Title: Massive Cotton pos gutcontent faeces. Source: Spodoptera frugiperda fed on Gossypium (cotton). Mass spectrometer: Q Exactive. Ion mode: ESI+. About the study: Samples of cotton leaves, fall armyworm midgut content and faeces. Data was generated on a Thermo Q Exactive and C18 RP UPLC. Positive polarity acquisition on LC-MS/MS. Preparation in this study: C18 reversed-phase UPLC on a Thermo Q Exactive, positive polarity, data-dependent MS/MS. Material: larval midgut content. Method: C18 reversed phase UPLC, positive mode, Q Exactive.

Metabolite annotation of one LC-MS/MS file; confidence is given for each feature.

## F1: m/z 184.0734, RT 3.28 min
184.073 <100%> [C5H15NO4P+ (precursor)] / 167.030 <1%> / 126.003 <1%> / 125.000 <21%> [C2H6O4P+] / 113.964 <1%> / 104.107 <1%> / 86.097 <28%> [C5H12N+] / 71.074 <1%> / 60.081 <6%> [C3H10N+]
ID: Ion formula C5H15NO4P+; adduct and structure open. (p = 1.00)

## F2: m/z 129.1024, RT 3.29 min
129.102 <15%> [C6H13N2O+ (precursor)] / 118.894 <2%> / 111.092 <24%> [C6H11N2+] / 97.040 <11%> / 83.061 <5%> [C4H7N2+] / 71.050 <4%> [C4H7O+] / 70.914 <1%> / 70.066 <100%> [C4H8N+] / 59.061 <2%> / 50.896 <1%>
ID: Ion C6H13N2O+, likely [M+H]+ of C6H12N2O; structure open. (p = 0.76)

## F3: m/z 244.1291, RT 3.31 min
244.129 <41%> [C10H18N3O4+ (precursor)] / 227.103 <86%> [C10H15N2O4+] / 226.119 <100%> [C10H16N3O3+] / 220.907 <8%> / 212.087 <23%> / 209.092 <8%> [C10H13N2O3+] / 203.053 <12%> / 202.896 <7%> / 187.108 <21%> [C8H15N2O3+] / 181.097 <12%> [C9H13N2O2+] / 173.092 <10%> [C7H13N2O3+] / 164.128 <8%> / 155.082 <49%> [C7H11N2O2+] / 129.066 <9%> [C5H9N2O2+] / 127.087 <70%> [C6H11N2O+] / 116.071 <41%> [C5H10NO2+] / 114.055 <9%> [C5H8NO2+] / 84.045 <12%> [C4H6NO+] / 83.061 <21%> [C4H7N2+] / 74.061 <12%> [C3H8NO+] / 70.066 <60%> [C4H8N+] / 59.061 <8%> [C2H7N2+]
ID: Ion C10H18N3O4+, likely [M+H]+ of C10H17N3O4; structure open. (p = 0.97).
Structure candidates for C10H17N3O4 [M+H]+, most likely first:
- glutaminylproline, NC(=O)CCC(N)C(=O)N1CCCC1C(=O)O (43%)
- other (57%)

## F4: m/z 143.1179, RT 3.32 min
143.118 <100%> [C7H15N2O+ (precursor)] / 125.107 <2%> [C7H13N2+] / 125.036 <2%> / 116.071 <5%> / 114.968 <2%> / 95.071 <2%> / 90.893 <2%> / 87.981 <2%> / 85.065 <25%> [C5H9O+] / 84.081 <42%> [C5H10N+] / 70.066 <13%> [C4H8N+] / 68.053 <2%> / 67.055 <7%> [C5H7+] / 59.089 <2%> / 59.061 <12%> [C2H7N2+] / 57.071 <2%> [C4H9+]
ID: Ion formula C7H15N2O+; adduct and structure open. (p = 1.00)

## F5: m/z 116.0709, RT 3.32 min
116.071 <40%> [C5H10NO2+ (precursor)] / 93.037 <3%> / 84.015 <4%> / 76.047 <2%> / 75.010 <3%> / 74.938 <4%> / 74.024 <3%> / 70.066 <100%> [C4H8N+] / 59.987 <2%>
ID: Ion formula C5H10NO2+; adduct and structure open. Class: Carboxylic acids and derivatives. Possibly formed in the source. (p = 0.99)

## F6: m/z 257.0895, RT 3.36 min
257.090 <55%> [C9H18KN2O4+ (precursor)] / 240.063 <2%> / 239.079 <3%> / 211.033 <2%> / 199.037 <9%> [C7H12KO4+] / 184.074 <2%> / 183.053 <4%> [C6H12KN2O2+] / 181.026 <4%> / 166.026 <2%> / 125.000 <33%> [C4H6KO2+] / 103.087 <55%> [C4H11N2O+] / 86.061 <2%> / 85.077 <100%> [C4H9N2+] / 62.061 <2%>
ID: Ion C9H18KN2O4+, likely [M+K]+ of C9H18N2O4; structure open. Class: Carboxylic acids and derivatives. This ion alone may not settle the call. (p = 0.90)

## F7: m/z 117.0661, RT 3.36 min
117.066 <100%> [C4H9N2O2+ (precursor)] / 114.902 <1%> / 100.040 <32%> [C4H6NO2+] / 99.056 <4%> [C4H7N2O+] / 76.040 <73%> [C2H6NO2+] / 72.045 <18%> [C3H6NO+] / 71.061 <74%> [C3H7N2+] / 70.066 <2%> / 69.929 <2%> / 53.924 <1%>
ID: Ion formula C4H9N2O2+; adduct and structure open. Class: Carboxylic acids and derivatives. (p = 1.00)

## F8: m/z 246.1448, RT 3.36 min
246.144 <12%> [C10H20N3O4+ (precursor)] / 229.119 <16%> [C10H17N2O4+] / 228.134 <22%> [C10H18N3O3+] / 208.996 <4%> / 206.996 <5%> / 188.103 <43%> [C7H14N3O3+] / 184.073 <21%> [C9H12O4+•] / 183.113 <14%> [C9H15N2O2+] / 183.053 <5%> / 171.076 <11%> [C7H11N2O3+] / 164.985 <5%> / 143.081 <3%> / 133.061 <43%> [C4H9N2O3+] / 130.050 <4%> / 118.087 <15%> [C5H12NO2+] / 87.056 <4%> / 86.097 <100%> [C5H12N+] / 85.029 <4%> [C4H5O2+] / 84.045 <8%> [C4H6NO+] / 83.061 <6%> [C4H7N2+] / 72.082 <8%> [C4H10N+] / 69.071 <3%>
ID: Ion C10H20N3O4+, likely [M+H]+ of C10H19N3O4; structure open. Class: Carboxylic acids and derivatives. (p = 0.94)

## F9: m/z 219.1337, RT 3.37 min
219.134 <18%> [C9H19N2O4+ (precursor)] / 201.124 <5%> [C9H17N2O3+] / 184.073 <2%> / 175.119 <2%> / 174.969 <2%> / 173.128 <13%> [C8H17N2O2+] / 169.060 <1%> / 167.055 <2%> / 160.086 <1%> / 155.118 <2%> [C8H15N2O+] / 149.045 <1%> / 144.959 <2%> / 136.076 <5%> / 118.087 <13%> [C5H12NO2+] / 102.092 <3%> / 101.071 <2%> [C4H9N2O+] / 86.097 <100%> [C5H12N+] / 84.045 <1%> [C4H6NO+] / 74.061 <46%> [C3H8NO+] / 72.081 <10%> [C4H10N+] / 69.071 <5%> [C5H9+] / 56.050 <3%> [C3H6N+]
ID: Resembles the [M+H]+ spectrum of Thr-Ile (CCC(C)C(NC(=O)C(N)C(C)O)C(=O)O, m/z 233.1496); the precursor differs by -CH2. That gives C9H18N2O4 ([M+H]+). Most simply one CH2 fewer (demethylated form or lower homolog), position undetermined. The link is tentative.

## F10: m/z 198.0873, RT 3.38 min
198.087 <52%> [C8H12N3O3+ (precursor)] / 184.073 <3%> / 180.077 <15%> [C8H10N3O2+] / 180.066 <7%> / 174.985 <9%> / 163.060 <2%> / 156.975 <1%> / 156.077 <66%> [C6H10N3O2+] / 152.082 <65%> [C7H10N3O+] / 152.071 <9%> / 145.050 <3%> / 136.076 <3%> / 134.072 <2%> [C7H8N3+] / 134.060 <7%> / 127.039 <1%> [C6H7O3+] / 126.956 <1%> / 119.049 <1%> / 110.072 <100%> [C5H8N3+ histidine immonium] / 110.024 <1%> [C5H4NO2+] / 98.024 <1%> [C4H4NO2+] / 95.061 <3%> [C5H7N2+] / 85.029 <2%> [C4H5O2+]
ID: C8H11N3O3, seen as [M+H]+. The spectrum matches N-Acetylhistidine, CC(=O)NC(Cc1c[nH]cn1)C(=O)O (MSI level 2). Belongs to Carboxylic acids and derivatives.

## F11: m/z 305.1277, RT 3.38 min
288.101 <15%> [C11H18N3O4S+] / 287.142 <2%> / 263.905 <6%> / 219.080 <2%> / 218.807 <1%> / 207.006 <7%> / 184.074 <2%> / 177.069 <100%> [C6H13N2O2S+] / 175.054 <3%> / 164.000 <4%> / 163.053 <3%> / 160.043 <5%> [C6H10NO2S+] / 136.043 <2%> / 133.080 <3%> / 131.064 <4%> / 129.066 <19%> [C5H9N2O2+] / 118.086 <4%> / 114.037 <2%> / 112.040 <6%> [C5H6NO2+] / 90.038 <2%> / 88.040 <2%> / 85.077 <11%> [C4H9N2+]
ID: Ion C11H21N4O4S+, likely [M+H]+ of C11H20N4O4S; structure open. Class: Carboxylic acids and derivatives. (p = 0.74)

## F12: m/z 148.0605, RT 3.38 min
148.061 <15%> [C5H10NO4+ (precursor)] / 131.053 <5%> / 130.050 <38%> [C5H8NO3+] / 106.050 <19%> / 102.055 <42%> [C4H8NO2+] / 88.040 <26%> / 85.048 <3%> / 84.045 <100%> [C4H6NO+] / 70.029 <3%> / 60.045 <4%>
ID: [M+H]+, C5H9NO4, NC(CCC(=O)O)C(=O)O, glutamic acid [level 2]. Belongs to Organic acids and derivatives > Carboxylic acids and derivatives.

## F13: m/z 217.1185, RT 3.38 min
200.103 <56%> / 199.119 <6%> / 199.108 <5%> [C9H15N2O3+] / 175.119 <38%> / 175.108 <5%> [C7H15N2O3+] / 158.092 <18%> / 158.081 <100%> [C7H12NO3+] / 157.097 <33%> [C7H13N2O2+] / 155.082 <3%> / 139.086 <3%> / 116.071 <90%> [C5H10NO2+] / 115.087 <24%> [C5H11N2O+] / 114.092 <9%> [C6H12NO+] / 113.071 <14%> [C5H9N2O+] / 112.087 <13%> / 112.076 <8%> [C6H10NO+] / 86.097 <3%> / 74.061 <18%> [C3H8NO+] / 71.050 <5%> [C4H7O+] / 70.066 <30%> [C4H8N+] / 60.056 <4%> / 60.045 <5%> [C2H6NO+]
ID: Ion C9H17N2O4+, likely [M+H]+ of C9H16N2O4; structure open. Class: Carboxylic acids and derivatives. (p = 0.95).
Structure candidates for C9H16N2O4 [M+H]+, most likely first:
- 2,5-Bis(acetylamino)pentanoic acid, CC(=O)NCCCC(NC(C)=O)C(=O)O (12%)
- 5-amino-2-(diacetylamino)pentanoic acid, CC(=O)N(C(C)=O)C(CCCN)C(=O)O (4%)
- other (84%)

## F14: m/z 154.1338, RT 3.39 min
154.134 <56%> [C8H16N3+ (precursor)] / 137.107 <6%> [C8H13N2+] / 135.946 <10%> / 134.042 <3%> / 131.002 <1%> / 129.066 <2%> / 125.961 <3%> / 113.964 <1%> / 113.108 <82%> [C6H13N2+] / 107.951 <2%> / 104.107 <1%> / 96.081 <70%> [C6H10N+] / 90.948 <2%> / 72.938 <2%> / 72.081 <100%> [C4H10N+] / 68.943 <2%> / 59.061 <20%> [C2H7N2+] / 58.066 <2%> / 56.050 <2%> / 55.935 <2%> / 55.055 <7%> [C4H7+] / 50.960 <1%>
ID: Ion formula C8H16N3+; adduct and structure open. (p = 1.00)

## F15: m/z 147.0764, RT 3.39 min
147.076 <26%> [C5H11N2O3+ (precursor)] / 131.002 <2%> / 130.050 <100%> [C5H8NO3+] / 124.015 <9%> / 123.964 <4%> / 119.018 <2%> / 106.050 <5%> / 103.023 <2%> / 102.055 <2%> [C4H8NO2+] / 101.071 <10%> [C4H9N2O+] / 101.017 <3%> / 99.056 <2%> / 88.040 <3%> / 84.045 <88%> [C4H6NO+] / 60.045 <10%>
ID: Neutral formula C5H10N2O3 ([M+H]+); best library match Glutamine, SMILES NC(=O)CCC(N)C(=O)O. Belongs to Organic acids and derivatives / Carboxylic acids and derivatives.

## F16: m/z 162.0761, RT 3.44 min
162.076 <7%> [C6H12NO4+ (precursor)] / 144.066 <14%> [C6H10NO3+] / 143.997 <7%> / 134.036 <4%> / 132.967 <3%> / 125.986 <9%> / 120.066 <28%> [C4H10NO3+] / 117.980 <17%> / 116.972 <9%> / 116.071 <10%> [C5H10NO2+] / 115.964 <4%> / 114.957 <7%> / 110.013 <1%> / 102.971 <7%> / 102.055 <100%> [C4H8NO2+] / 98.962 <1%> / 98.061 <14%> [C5H8NO+] / 84.960 <67%> / 84.045 <6%> [C4H6NO+] / 74.938 <1%> / 74.061 <16%> [C3H8NO+] / 56.050 <33%> [C3H6N+]
ID: Ion C6H12NO4+, likely [M+H]+ of C6H11NO4; structure open. Class: Carboxylic acids and derivatives. (p = 0.99).
Structure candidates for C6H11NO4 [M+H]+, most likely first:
- N-acetyl-threonine, CC(=O)NC(C(=O)O)C(C)O (15%)
- O-acetyl-threonine, CC(=O)OC(C)C(N)C(=O)O (5%)
- other (80%)

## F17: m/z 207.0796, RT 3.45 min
207.080 <45%> [C7H15N2O3S+ (precursor)] / 190.053 <6%> [C7H12NO3S+] / 189.070 <8%> [C7H13N2O2S+] / 172.043 <3%> / 164.985 <7%> / 149.027 <3%> / 148.043 <4%> / 143.082 <100%> [C6H11N2O2+] / 141.066 <31%> [C6H9N2O2+] / 131.016 <16%> [C5H7O2S+] / 125.071 <4%> / 116.058 <5%> / 115.051 <11%> [C4H7N2O2+] / 102.055 <5%> [C4H8NO2+] / 102.038 <3%> / 100.040 <8%> [C4H6NO2+] / 98.061 <18%> [C5H8NO+] / 97.076 <4%> [C5H9N2+] / 95.061 <5%> [C5H7N2+] / 83.013 <5%> [C4H3O2+] / 59.061 <10%> [C2H7N2+] / 56.050 <14%> [C3H6N+]
ID: Ion C7H15N2O3S+, likely [M+H]+ of C7H14N2O3S; structure open. Class: Carboxylic acids and derivatives. (p = 0.94)

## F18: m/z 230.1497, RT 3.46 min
230.150 <100%> [C10H20N3O3+ (precursor)] / 213.123 <4%> / 196.061 <4%> / 189.123 <3%> [C8H17N2O3+] / 188.139 <5%> [C8H18N3O2+] / 184.116 <4%> / 172.097 <45%> [C8H14NO3+] / 154.087 <3%> [C8H12NO2+] / 147.031 <3%> / 143.118 <2%> [C7H15N2O+] / 130.086 <21%> [C6H12NO2+] / 129.103 <5%> [C6H13N2O+] / 126.092 <23%> [C7H12NO+] / 125.107 <5%> [C7H13N2+] / 118.087 <12%> [C5H12NO2+] / 113.108 <18%> [C6H13N2+] / 86.097 <4%> [C5H12N+] / 85.065 <4%> [C5H9O+] / 84.081 <19%> [C5H10N+] / 72.081 <4%> [C4H10N+] / 70.066 <2%> [C4H8N+] / 60.045 <4%> [C2H6NO+]
ID: Ion C10H20N3O3+, likely [M+H]+ of C10H19N3O3; structure open. Class: Carboxylic acids and derivatives. (p = 0.80).
Structure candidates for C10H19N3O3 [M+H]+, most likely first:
- CC(=N)NCCCCC(NC(C)=O)C(=O)O (in silico) (18%)
- other (82%)

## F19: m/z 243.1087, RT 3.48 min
243.109 <65%> [C9H15N4O4+ (precursor)] / 226.082 <5%> [C9H12N3O4+] / 211.082 <100%> [C8H11N4O3+] / 210.075 <3%> / 202.039 <7%> / 194.056 <3%> / 185.056 <23%> [C7H9N2O4+] / 170.056 <4%> [C6H8N3O3+] / 168.077 <14%> [C7H10N3O2+] / 167.093 <9%> [C7H11N4O+] / 167.045 <3%> / 165.077 <6%> [C7H9N4O+] / 153.029 <6%> [C6H5N2O3+] / 142.050 <22%> [C6H8NO3+] / 127.050 <5%> [C5H7N2O2+] / 126.066 <14%> [C5H8N3O+] / 124.039 <3%> / 123.079 <5%> / 109.040 <5%> [C5H5N2O+] / 98.061 <10%> [C5H8NO+] / 86.097 <4%> / 59.061 <45%> [C2H7N2+]
ID: Ion formula C9H15N4O4+; adduct and structure open. (p = 0.99)

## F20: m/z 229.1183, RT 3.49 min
229.118 <18%> [C10H17N2O4+ (precursor)] / 211.108 <3%> / 196.790 <2%> / 183.113 <100%> [C9H15N2O2+] / 183.077 <2%> / 183.025 <4%> / 175.119 <2%> / 173.002 <3%> / 165.014 <4%> / 163.018 <2%> / 155.119 <4%> / 145.008 <5%> / 142.086 <3%> / 138.091 <5%> [C8H12NO+] / 127.123 <3%> / 118.086 <50%> [C5H12NO2+] / 107.016 <2%> / 86.097 <5%> [C5H12N+] / 84.045 <47%> [C4H6NO+] / 72.081 <43%> [C4H10N+] / 70.066 <4%> / 60.045 <2%>
ID: Ion formula C10H17N2O4+; adduct and structure open. Class: Carboxylic acids and derivatives. (p = 1.00)
